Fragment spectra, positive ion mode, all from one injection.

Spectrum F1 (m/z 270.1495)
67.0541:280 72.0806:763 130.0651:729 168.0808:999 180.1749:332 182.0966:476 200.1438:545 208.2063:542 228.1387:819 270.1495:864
The ion is C17H20NO2+. Observed at 421 s.
Assigned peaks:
- 67.0541 C5H7+
- 72.0806 C4H10N+
- 130.0651 C9H8N+
- 168.0808 C12H10N+
- 182.0966 C13H12N+ (loss of C4H8O2)
- 200.1438 C14H18N+ (loss of C3H2O2)
- 228.1387 C15H18NO+ (loss of C2H2O)
- 270.1495 precursor

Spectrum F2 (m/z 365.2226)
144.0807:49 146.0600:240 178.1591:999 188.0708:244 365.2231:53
The ion is C23H29N2O2+. Observed at 421 s.
Assigned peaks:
- 144.0807 C10H10N+
- 146.0600 C9H8NO+
- 178.1591 C12H20N+
- 188.0708 C11H10NO2+
- 365.2231 precursor

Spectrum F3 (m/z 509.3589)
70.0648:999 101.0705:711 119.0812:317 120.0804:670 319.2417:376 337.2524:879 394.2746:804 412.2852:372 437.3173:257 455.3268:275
C28H49N2O6+; most likely C28H48N2O6 as [M+H]+. No structure assigned. Class: Steroids and steroid derivatives. Observed at 421 s.
Assigned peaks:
- 70.0648 C4H8N+
- 101.0705 C4H9N2O+
- 119.0812 C4H11N2O2+
- 120.0804 C8H10N+
- 394.2746 C26H36NO2+
- 412.2852 C26H38NO3+ (loss of C2H11NO3)
- 437.3173 C28H41N2O2+ (loss of H8O4)
- 455.3268 C28H43N2O3+ (loss of 3 H2O)
Candidates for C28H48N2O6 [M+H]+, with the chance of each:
- CC(CCC(=O)NCC(=O)NCCO)C1CCC2C3C(O)CC4CC(O)CCC4(C)C3CC(O)C12C (in silico) 0.18
- not listed 0.82

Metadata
Source: Burkholderia
Instrument: Orbitrap ID-X
Sample: extract: butanol; method: Orbitrap ID-X LC-MS/MS; medium: 2S4G
Study: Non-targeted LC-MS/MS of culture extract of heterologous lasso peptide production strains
